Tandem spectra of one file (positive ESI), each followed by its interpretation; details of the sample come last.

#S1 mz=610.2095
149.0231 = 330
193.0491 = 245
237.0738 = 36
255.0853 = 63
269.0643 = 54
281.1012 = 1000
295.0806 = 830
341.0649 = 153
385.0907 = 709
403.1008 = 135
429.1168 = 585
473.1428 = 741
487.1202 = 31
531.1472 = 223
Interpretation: Likely formula C28H32O14 ([M+NH4]+, ion C28H36NO14+). Estimated probability 0.98. tR 704 s.

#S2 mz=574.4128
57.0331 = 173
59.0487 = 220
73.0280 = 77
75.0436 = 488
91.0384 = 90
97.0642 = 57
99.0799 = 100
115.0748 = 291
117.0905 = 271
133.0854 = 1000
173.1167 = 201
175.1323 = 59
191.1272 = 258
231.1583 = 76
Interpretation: Likely formula C27H56O11 ([M+NH4]+, ion C27H60NO11+). Estimated probability 0.96. tR 704 s.

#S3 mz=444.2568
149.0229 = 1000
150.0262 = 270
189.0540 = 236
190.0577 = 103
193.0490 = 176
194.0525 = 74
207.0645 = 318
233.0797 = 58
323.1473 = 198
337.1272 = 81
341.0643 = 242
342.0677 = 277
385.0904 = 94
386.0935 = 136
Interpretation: Likely formula C22H34O8 ([M+NH4]+, ion C22H38NO8+). Estimated probability 0.96. tR 711 s.

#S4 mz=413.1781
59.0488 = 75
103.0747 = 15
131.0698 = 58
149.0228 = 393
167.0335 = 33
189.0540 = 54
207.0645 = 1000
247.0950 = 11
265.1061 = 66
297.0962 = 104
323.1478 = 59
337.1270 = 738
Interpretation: Likely formula C20H28O9 ([M+H]+, ion C20H29O9+). Estimated probability 0.85. tR 713 s.

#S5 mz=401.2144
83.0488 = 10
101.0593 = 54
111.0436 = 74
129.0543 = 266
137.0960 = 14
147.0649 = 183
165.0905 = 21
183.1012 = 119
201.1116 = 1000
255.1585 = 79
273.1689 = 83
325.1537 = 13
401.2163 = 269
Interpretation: Composition C20H33O8+; not identified further. Estimated probability 1.00. tR 717 s.

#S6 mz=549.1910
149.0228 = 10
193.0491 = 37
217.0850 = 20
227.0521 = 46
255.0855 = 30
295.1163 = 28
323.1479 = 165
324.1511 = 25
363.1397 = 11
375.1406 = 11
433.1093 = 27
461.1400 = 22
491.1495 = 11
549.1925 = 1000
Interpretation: Likely formula C25H34O12 ([M+Na]+, ion C25H34NaO12+). Estimated probability 0.91. tR 719 s.

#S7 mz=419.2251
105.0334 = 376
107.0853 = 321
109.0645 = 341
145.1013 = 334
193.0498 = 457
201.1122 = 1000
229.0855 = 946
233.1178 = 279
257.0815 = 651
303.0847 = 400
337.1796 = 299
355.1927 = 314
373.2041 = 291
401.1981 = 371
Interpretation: Composition C20H35O9+; not identified further. This ion alone may not settle the call. Estimated probability 0.93. tR 719 s.

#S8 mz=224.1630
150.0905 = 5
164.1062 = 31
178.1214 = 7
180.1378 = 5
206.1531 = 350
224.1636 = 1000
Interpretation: Likely formula C13H21NO2 ([M+H]+, ion C13H22NO2+). Estimated probability 0.87. tR 722 s.

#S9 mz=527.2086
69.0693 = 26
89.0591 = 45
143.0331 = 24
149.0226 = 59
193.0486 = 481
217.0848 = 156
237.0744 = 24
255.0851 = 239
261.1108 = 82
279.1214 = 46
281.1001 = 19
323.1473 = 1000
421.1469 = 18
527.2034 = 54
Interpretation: Composition C25H35O12+; not identified further. This ion alone may not settle the call. Estimated probability 0.92. tR 722 s.

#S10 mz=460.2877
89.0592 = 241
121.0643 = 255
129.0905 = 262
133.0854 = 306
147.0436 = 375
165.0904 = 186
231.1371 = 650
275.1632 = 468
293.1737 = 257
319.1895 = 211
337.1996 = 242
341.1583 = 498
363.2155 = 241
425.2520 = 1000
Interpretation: Likely formula C23H38O8 ([M+NH4]+, ion C23H42NO8+). Estimated probability 0.97. tR 724 s.

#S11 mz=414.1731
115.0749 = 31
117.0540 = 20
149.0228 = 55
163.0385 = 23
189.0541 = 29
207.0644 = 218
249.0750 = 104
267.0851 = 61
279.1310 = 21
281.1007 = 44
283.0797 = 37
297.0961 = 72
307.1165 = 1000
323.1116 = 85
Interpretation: Likely formula C19H24O9 ([M+NH4]+, ion C19H28NO9+). Estimated probability 0.87. tR 730 s.

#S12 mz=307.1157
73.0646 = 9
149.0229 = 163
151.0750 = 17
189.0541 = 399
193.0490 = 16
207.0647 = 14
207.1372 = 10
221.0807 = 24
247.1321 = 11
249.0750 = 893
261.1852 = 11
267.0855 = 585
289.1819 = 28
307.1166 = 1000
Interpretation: Tentative composition C16H19O6+. Estimated probability 0.72. May be an in-source fragment of S11. tR 732 s.

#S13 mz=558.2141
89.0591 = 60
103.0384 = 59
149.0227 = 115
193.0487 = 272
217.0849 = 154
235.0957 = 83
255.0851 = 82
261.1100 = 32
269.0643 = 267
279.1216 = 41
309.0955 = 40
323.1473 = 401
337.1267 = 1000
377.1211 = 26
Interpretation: Likely formula C25H32O13 ([M+NH4]+, ion C25H36NO13+). Estimated probability 0.93. tR 733 s.

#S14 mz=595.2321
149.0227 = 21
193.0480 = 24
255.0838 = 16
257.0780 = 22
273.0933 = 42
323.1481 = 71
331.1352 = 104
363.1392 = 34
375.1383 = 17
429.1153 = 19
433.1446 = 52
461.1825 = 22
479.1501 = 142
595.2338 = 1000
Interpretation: Likely formula C27H40O13 ([M+Na]+, ion C27H40NaO13+). Estimated probability 0.92. tR 733 s.

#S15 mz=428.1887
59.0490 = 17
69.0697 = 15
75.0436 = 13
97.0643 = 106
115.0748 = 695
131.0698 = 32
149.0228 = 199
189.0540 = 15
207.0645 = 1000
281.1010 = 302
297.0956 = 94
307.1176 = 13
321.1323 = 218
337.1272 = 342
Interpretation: Likely formula C20H26O9 ([M+NH4]+, ion C20H30NO9+). Estimated probability 0.90. tR 737 s.

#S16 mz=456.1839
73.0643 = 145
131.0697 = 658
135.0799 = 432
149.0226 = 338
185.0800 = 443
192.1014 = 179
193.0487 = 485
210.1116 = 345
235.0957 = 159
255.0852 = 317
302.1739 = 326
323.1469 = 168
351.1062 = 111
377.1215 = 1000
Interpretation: Composition C21H30NO10+; not identified further. Estimated probability 0.92. tR 742 s.

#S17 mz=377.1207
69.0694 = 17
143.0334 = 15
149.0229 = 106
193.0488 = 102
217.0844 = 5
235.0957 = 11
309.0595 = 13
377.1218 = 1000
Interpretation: Tentative composition C19H21O8+. Estimated probability 0.75. Co-elutes with S16, which gives this ion as a fragment: possibly formed in the source. tR 745 s.

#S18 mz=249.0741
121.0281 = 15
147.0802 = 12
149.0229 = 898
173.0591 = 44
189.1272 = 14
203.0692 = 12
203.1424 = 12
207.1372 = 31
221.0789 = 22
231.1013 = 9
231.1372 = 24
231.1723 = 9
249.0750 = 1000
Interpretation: Composition C13H13O5+; not identified further. Estimated probability 0.98. tR 754 s.

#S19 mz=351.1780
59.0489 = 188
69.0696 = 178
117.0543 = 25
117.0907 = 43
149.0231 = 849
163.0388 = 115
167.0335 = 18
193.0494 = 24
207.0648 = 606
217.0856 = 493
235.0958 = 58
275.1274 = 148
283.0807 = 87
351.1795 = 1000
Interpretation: Tentative composition C19H27O6+. Estimated probability 0.89. tR 756 s.

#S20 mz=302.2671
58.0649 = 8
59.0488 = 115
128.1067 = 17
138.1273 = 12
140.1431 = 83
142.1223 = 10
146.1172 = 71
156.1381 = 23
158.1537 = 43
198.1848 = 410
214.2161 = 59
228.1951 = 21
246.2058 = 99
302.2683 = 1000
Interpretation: Composition C17H36NO3+; not identified further. Estimated probability 0.93. tR 762 s.

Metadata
Source given for the study: environmental samples
Mass spectrometer: LTQ Orbitrap Elite
Extract: solid phase extraction, PPL 200 mg
Material: bulk seawater dissolved organic matter
Title: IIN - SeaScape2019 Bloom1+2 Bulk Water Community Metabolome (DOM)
